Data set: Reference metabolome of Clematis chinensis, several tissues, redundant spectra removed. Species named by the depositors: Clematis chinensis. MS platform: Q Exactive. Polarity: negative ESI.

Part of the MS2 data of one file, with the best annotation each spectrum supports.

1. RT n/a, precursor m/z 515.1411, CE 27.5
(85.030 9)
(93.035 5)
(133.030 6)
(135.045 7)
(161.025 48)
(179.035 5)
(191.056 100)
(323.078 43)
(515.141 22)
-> Ion formula C22H27O14-; adduct and structure open. Estimated probability 1.00.
Assigned peaks: 515.141 precursor | 323.078 C15H15O8- | 191.056 C7H11O6- | 179.035 C9H7O4- | 161.025 C9H5O3- | 135.045 C8H7O2- | 133.030 C8H5O2- | 93.035 C6H5O- | 85.030 C4H5O2-

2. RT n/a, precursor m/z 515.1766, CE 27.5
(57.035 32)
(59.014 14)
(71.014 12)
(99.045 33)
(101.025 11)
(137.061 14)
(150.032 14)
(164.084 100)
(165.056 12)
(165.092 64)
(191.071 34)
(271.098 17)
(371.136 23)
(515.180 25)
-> C23H31O13-; most likely C23H32O13 as [M-H]-. No structure assigned. Estimated probability 0.98.
Assigned peaks: 515.180 precursor | 371.136 C17H23O9- | 271.098 C16H15O4- | 191.071 C11H11O3- | 165.092 C10H13O2- | 165.056 C9H9O3- | 164.084 C10H12O2-• | 150.032 C8H6O3-• | 137.061 C8H9O2- | 101.025 C4H5O3- | 99.045 C5H7O2- | 71.014 C3H3O2- | 59.014 C2H3O2- | 57.035 C3H5O-

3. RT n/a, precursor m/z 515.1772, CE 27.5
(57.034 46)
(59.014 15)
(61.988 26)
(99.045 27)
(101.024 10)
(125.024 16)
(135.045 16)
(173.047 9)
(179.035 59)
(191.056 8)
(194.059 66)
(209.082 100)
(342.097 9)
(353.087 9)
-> Ion formula C23H31O13-; adduct and structure open. Estimated probability 1.00.
Assigned peaks: 353.087 C16H17O9- | 209.082 C11H13O4- | 194.059 C10H10O4-• | 191.056 C7H11O6- | 179.035 C9H7O4- | 173.047 C7H9O5- | 135.045 C8H7O2- | 125.024 C6H5O3- | 101.024 C4H5O3- | 99.045 C5H7O2- | 59.014 C2H3O2- | 57.034 C3H5O-

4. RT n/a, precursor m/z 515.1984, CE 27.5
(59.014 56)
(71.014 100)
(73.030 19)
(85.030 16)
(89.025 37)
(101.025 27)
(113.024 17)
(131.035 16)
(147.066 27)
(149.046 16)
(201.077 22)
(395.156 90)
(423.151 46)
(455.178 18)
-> Ion formula C20H35O15-; adduct and structure open. Estimated probability 0.99.
Assigned peaks: 455.178 C18H31O13- (loss of C2H4O2) | 423.151 C17H27O12- (loss of C3H8O3) | 395.156 C16H27O11- | 201.077 C9H13O5- | 149.046 C5H9O5- | 147.066 C6H11O4- | 131.035 C5H7O4- | 113.024 C5H5O3- | 101.025 C4H5O3- | 89.025 C3H5O3- | 85.030 C4H5O2- | 73.030 C3H5O2- | 71.014 C3H3O2- | 59.014 C2H3O2-

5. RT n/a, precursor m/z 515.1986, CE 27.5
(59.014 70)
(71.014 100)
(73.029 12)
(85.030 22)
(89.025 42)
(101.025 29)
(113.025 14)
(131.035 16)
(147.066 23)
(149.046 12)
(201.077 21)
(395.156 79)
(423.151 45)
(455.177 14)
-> Ion formula C20H35O15-; adduct and structure open. Estimated probability 0.99.
Assigned peaks: 455.177 C18H31O13- (loss of C2H4O2) | 423.151 C17H27O12- (loss of C3H8O3) | 395.156 C16H27O11- | 201.077 C9H13O5- | 149.046 C5H9O5- | 147.066 C6H11O4- | 131.035 C5H7O4- | 113.025 C5H5O3- | 101.025 C4H5O3- | 89.025 C3H5O3- | 85.030 C4H5O2- | 73.029 C3H5O2- | 71.014 C3H3O2- | 59.014 C2H3O2-

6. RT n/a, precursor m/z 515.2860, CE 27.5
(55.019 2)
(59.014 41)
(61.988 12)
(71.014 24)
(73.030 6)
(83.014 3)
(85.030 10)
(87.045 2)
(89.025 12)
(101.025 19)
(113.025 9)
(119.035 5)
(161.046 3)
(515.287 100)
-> Ion formula C26H43O10-; adduct and structure open. Estimated probability 0.98.
Assigned peaks: 515.287 precursor | 161.046 C6H9O5- | 119.035 C4H7O4- | 113.025 C5H5O3- | 101.025 C4H5O3- | 89.025 C3H5O3- | 87.045 C4H7O2- | 85.030 C4H5O2- | 83.014 C4H3O2- | 73.030 C3H5O2- | 71.014 C3H3O2- | 59.014 C2H3O2- | 55.019 C3H3O-

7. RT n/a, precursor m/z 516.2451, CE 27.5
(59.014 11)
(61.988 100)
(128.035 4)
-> Best ion formula, uncertain: C24H38NO11-. Estimated probability 0.65.
Assigned peaks: 128.035 C5H6NO3- | 59.014 C2H3O2-

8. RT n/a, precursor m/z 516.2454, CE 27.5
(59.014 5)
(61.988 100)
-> Best ion formula, uncertain: C24H38NO11-. Estimated probability 0.65.
Assigned peaks: 59.014 C2H3O2-

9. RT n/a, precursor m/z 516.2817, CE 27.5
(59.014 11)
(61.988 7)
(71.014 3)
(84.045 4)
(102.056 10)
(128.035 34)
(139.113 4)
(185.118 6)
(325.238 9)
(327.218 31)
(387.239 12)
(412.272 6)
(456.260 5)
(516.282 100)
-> Ion formula C25H42NO10-; adduct and structure open. Estimated probability 0.98.
Assigned peaks: 516.282 precursor | 456.260 C23H38NO8- (loss of C2H4O2) | 412.272 C22H38NO6- | 387.239 C20H35O7- | 327.218 C18H31O5- | 325.238 C19H33O4- | 185.118 C10H17O3- | 139.113 C9H15O- | 128.035 C5H6NO3- | 102.056 C4H8NO2- | 84.045 C4H6NO- | 71.014 C3H3O2- | 59.014 C2H3O2-

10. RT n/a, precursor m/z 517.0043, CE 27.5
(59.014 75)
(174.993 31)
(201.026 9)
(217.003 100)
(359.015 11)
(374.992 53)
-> No confident match or formula.

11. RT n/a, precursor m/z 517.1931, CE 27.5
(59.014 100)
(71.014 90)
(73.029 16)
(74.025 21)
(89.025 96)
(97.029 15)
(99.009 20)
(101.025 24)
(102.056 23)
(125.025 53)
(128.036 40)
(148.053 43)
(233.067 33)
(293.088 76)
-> C23H33O13-; most likely C22H32O11 as [M+HCOO]-. No structure assigned. Estimated probability 0.73.
Assigned peaks: 293.088 C11H17O9- | 233.067 C9H13O7- | 148.053 C9H8O2-• | 125.025 C6H5O3- | 101.025 C4H5O3- | 99.009 C4H3O3- | 97.029 C5H5O2- | 89.025 C3H5O3- | 73.029 C3H5O2- | 71.014 C3H3O2- | 59.014 C2H3O2-

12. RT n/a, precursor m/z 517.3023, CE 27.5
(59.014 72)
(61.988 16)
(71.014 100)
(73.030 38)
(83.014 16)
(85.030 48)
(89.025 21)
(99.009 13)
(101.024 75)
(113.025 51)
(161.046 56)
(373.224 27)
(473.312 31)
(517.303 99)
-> Ion formula C26H45O10-; adduct and structure open. Estimated probability 0.99.
Assigned peaks: 517.303 precursor | 473.312 C25H45O8- (loss of CO2) | 373.224 C19H33O7- | 161.046 C6H9O5- | 113.025 C5H5O3- | 101.024 C4H5O3- | 99.009 C4H3O3- | 89.025 C3H5O3- | 85.030 C4H5O2- | 83.014 C4H3O2- | 73.030 C3H5O2- | 71.014 C3H3O2- | 59.014 C2H3O2-

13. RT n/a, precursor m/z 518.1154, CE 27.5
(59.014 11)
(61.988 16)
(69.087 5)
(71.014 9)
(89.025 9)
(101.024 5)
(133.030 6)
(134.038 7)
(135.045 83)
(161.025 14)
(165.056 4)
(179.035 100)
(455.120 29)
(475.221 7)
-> The ion is best explained as C20H24NO15-.
Assigned peaks: 179.035 C9H7O4- | 165.056 C9H9O3- | 161.025 C9H5O3- | 135.045 C8H7O2- | 133.030 C8H5O2- | 101.024 C4H5O3- | 89.025 C3H5O3- | 71.014 C3H3O2- | 59.014 C2H3O2-

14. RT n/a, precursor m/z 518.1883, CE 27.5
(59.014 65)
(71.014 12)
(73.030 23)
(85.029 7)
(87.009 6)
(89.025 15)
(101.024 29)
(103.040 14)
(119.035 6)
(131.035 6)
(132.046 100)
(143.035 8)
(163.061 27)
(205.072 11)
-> Best ion formula, uncertain: C22H32NO13-. Estimated probability 0.83.
Assigned peaks: 205.072 C8H13O6- | 163.061 C6H11O5- | 143.035 C6H7O4- | 132.046 C8H6NO- | 131.035 C5H7O4- | 119.035 C4H7O4- | 103.040 C4H7O3- | 101.024 C4H5O3- | 89.025 C3H5O3- | 87.009 C3H3O3- | 85.029 C4H5O2- | 73.030 C3H5O2- | 71.014 C3H3O2- | 59.014 C2H3O2-

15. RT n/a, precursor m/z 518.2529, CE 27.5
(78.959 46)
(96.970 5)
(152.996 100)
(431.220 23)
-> [M-H]- of LPS 18:3, C24H42NO9P. Estimated probability 0.94.
Assigned peaks: 431.220 C21H36O7P- (loss of C3H5NO2) | 152.996 C3H6O5P- | 96.970 H2O4P- | 78.959 O3P-

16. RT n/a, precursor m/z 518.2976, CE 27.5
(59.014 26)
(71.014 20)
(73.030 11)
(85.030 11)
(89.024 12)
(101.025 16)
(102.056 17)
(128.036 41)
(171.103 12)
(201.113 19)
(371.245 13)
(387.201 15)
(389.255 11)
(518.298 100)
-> Ion formula C25H44NO10-; adduct and structure open. Estimated probability 0.95.
Assigned peaks: 518.298 precursor | 389.255 C20H37O7- | 371.245 C20H35O6- | 201.113 C10H17O4- | 171.103 C9H15O3- | 128.036 C5H6NO3- | 102.056 C4H8NO2- | 101.025 C4H5O3- | 89.024 C3H5O3- | 85.030 C4H5O2- | 73.030 C3H5O2- | 71.014 C3H3O2- | 59.014 C2H3O2-

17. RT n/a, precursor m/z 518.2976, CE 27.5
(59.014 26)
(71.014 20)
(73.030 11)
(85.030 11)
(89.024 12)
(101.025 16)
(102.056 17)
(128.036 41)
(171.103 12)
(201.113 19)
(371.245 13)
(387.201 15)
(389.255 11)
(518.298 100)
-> Ion formula C25H44NO10-; adduct and structure open. Estimated probability 0.95.
Assigned peaks: 518.298 precursor | 389.255 C20H37O7- | 371.245 C20H35O6- | 201.113 C10H17O4- | 171.103 C9H15O3- | 128.036 C5H6NO3- | 102.056 C4H8NO2- | 101.025 C4H5O3- | 89.024 C3H5O3- | 85.030 C4H5O2- | 73.030 C3H5O2- | 71.014 C3H3O2- | 59.014 C2H3O2-

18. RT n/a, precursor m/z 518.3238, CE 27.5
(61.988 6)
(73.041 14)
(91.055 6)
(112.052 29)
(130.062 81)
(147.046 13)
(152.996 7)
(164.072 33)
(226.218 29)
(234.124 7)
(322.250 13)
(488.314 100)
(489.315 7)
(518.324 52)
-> C28H44N3O6-; most likely C28H45N3O6 as [M-H]-. No structure assigned. Estimated probability 1.00.
Assigned peaks: 518.324 precursor | 488.314 C27H42N3O5- (loss of CH2O) | 322.250 C18H32N3O2- | 234.124 C12H16N3O2- | 226.218 C14H28NO- | 164.072 C9H10NO2- | 147.046 C9H7O2- | 130.062 C4H8N3O2- | 112.052 C4H6N3O- | 91.055 C7H7- | 73.041 C2H5N2O-

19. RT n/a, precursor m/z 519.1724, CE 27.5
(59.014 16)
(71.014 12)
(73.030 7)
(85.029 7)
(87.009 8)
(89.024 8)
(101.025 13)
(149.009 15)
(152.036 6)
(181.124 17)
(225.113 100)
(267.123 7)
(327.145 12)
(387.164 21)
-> C22H31O14-; most likely C22H32O14 as [M-H]-. No structure assigned. Estimated probability 0.91.
Assigned peaks: 327.145 C16H23O7- | 267.123 C14H19O5- | 225.113 C12H17O4- | 181.124 C11H17O2- | 149.009 C4H5O6- | 101.025 C4H5O3- | 89.024 C3H5O3- | 87.009 C3H3O3- | 85.029 C4H5O2- | 73.030 C3H5O2- | 71.014 C3H3O2- | 59.014 C2H3O2-

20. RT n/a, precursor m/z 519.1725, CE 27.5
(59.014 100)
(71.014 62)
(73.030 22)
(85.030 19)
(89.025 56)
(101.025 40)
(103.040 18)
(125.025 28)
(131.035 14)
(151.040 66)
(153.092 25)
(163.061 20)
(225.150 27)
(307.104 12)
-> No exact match. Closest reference: Gaultherin, COC(=O)c1ccccc1OC1OC(COC2OCC(O)C(O)C2O)C(O)C(O)C1O ([M+HCOO]- 491.1406), shifted by +28.0313 (+C2H4). So [M+HCOO]- of C21H30O12. Treat the relationship as a lead only.
Assigned peaks: 151.040 C8H7O3- | 131.035 C5H7O4- | 125.025 C6H5O3- | 103.040 C4H7O3- | 101.025 C4H5O3- | 89.025 C3H5O3- | 85.030 C4H5O2- | 73.030 C3H5O2- | 71.014 C3H3O2- | 59.014 C2H3O2-

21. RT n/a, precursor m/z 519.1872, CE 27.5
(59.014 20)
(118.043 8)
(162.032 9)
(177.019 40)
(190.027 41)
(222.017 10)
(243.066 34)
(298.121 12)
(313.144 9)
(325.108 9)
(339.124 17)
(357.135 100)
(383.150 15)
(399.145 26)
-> C26H31O11-; most likely C26H32O11 as [M-H]-. No structure assigned. Estimated probability 0.96.
Assigned peaks: 399.145 C22H23O7- | 383.150 C22H23O6- | 357.135 C20H21O6- | 339.124 C20H19O5- | 325.108 C19H17O5- | 313.144 C19H21O4- | 298.121 C18H18O4-• | 243.066 C14H11O4- | 222.017 C10H6O6-• | 190.027 C10H6O4-• | 177.019 C9H5O4- | 59.014 C2H3O2-

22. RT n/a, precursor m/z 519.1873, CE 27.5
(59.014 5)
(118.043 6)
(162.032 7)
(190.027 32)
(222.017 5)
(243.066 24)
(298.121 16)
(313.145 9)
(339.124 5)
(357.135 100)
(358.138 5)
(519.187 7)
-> C26H31O11-; most likely C26H32O11 as [M-H]-. No structure assigned. Likely class: Prenol lipids. Estimated probability 0.99.
Assigned peaks: 519.187 precursor | 357.135 C20H21O6- | 339.124 C20H19O5- | 313.145 C19H21O4- | 298.121 C18H18O4-• | 243.066 C14H11O4- | 190.027 C10H6O4-• | 59.014 C2H3O2-

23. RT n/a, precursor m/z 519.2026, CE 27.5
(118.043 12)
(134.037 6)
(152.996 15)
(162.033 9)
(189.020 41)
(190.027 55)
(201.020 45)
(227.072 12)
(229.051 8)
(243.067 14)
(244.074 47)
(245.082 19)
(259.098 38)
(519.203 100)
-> Unknown.

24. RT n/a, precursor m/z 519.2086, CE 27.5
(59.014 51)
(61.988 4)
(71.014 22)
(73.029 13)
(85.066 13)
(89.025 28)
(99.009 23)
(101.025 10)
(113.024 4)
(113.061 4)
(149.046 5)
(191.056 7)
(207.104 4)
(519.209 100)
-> Ion formula C23H35O13-; adduct and structure open. Likely class: Fatty Acyls. Estimated probability 1.00.
Assigned peaks: 519.209 precursor | 207.104 C12H15O3- | 191.056 C7H11O6- | 149.046 C5H9O5- | 113.061 C6H9O2- | 113.024 C5H5O3- | 101.025 C4H5O3- | 99.009 C4H3O3- | 89.025 C3H5O3- | 85.066 C5H9O- | 73.029 C3H5O2- | 71.014 C3H3O2- | 59.014 C2H3O2-

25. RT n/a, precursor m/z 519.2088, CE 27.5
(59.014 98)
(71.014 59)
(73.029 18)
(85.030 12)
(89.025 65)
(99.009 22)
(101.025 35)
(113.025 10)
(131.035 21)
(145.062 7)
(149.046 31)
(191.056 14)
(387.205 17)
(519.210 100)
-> Ion formula C23H35O13-; adduct and structure open. Likely class: Fatty Acyls. Estimated probability 1.00.
Assigned peaks: 519.210 precursor | 387.205 C19H31O8- | 191.056 C7H11O6- | 149.046 C5H9O5- | 131.035 C5H7O4- | 113.025 C5H5O3- | 101.025 C4H5O3- | 99.009 C4H3O3- | 89.025 C3H5O3- | 85.030 C4H5O2- | 73.029 C3H5O2- | 71.014 C3H3O2- | 59.014 C2H3O2-

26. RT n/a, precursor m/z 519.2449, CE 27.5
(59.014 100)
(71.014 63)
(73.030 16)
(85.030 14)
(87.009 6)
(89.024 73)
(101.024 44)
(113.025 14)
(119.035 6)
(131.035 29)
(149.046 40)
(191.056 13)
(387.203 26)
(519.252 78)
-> No confident match or formula.

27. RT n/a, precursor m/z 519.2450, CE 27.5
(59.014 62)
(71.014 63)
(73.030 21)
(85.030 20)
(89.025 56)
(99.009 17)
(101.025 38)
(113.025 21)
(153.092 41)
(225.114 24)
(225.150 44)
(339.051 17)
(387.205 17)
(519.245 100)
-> C24H39O12-; most likely C24H40O12 as [M-H]-. No structure assigned. Estimated probability 0.96.
Assigned peaks: 519.245 precursor | 225.150 C13H21O3- | 225.114 C12H17O4- | 153.092 C9H13O2- | 113.025 C5H5O3- | 101.025 C4H5O3- | 99.009 C4H3O3- | 89.025 C3H5O3- | 85.030 C4H5O2- | 73.030 C3H5O2- | 71.014 C3H3O2- | 59.014 C2H3O2-

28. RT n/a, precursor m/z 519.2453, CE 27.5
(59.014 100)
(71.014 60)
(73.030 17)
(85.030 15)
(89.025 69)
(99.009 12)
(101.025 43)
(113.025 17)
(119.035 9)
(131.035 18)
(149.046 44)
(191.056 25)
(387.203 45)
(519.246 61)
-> C24H39O12-; most likely C24H40O12 as [M-H]-. No structure assigned. Estimated probability 0.98.
Assigned peaks: 519.246 precursor | 387.203 C19H31O8- | 191.056 C7H11O6- | 149.046 C5H9O5- | 131.035 C5H7O4- | 119.035 C4H7O4- | 113.025 C5H5O3- | 101.025 C4H5O3- | 99.009 C4H3O3- | 89.025 C3H5O3- | 85.030 C4H5O2- | 73.030 C3H5O2- | 71.014 C3H3O2- | 59.014 C2H3O2-

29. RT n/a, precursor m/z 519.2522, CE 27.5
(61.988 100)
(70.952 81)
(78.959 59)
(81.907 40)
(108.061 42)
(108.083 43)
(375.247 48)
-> Unknown.

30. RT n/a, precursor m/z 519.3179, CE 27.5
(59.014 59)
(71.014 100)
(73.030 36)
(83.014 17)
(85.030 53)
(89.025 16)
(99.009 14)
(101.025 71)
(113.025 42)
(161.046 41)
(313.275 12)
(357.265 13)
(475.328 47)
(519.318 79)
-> C26H47O10-; most likely C26H48O10 as [M-H]-. No structure assigned. Estimated probability 0.96.
Assigned peaks: 519.318 precursor | 475.328 C25H47O8- (loss of CO2) | 357.265 C20H37O5- | 313.275 C19H37O3- | 161.046 C6H9O5- | 113.025 C5H5O3- | 101.025 C4H5O3- | 99.009 C4H3O3- | 89.025 C3H5O3- | 85.030 C4H5O2- | 83.014 C4H3O2- | 73.030 C3H5O2- | 71.014 C3H3O2- | 59.014 C2H3O2-
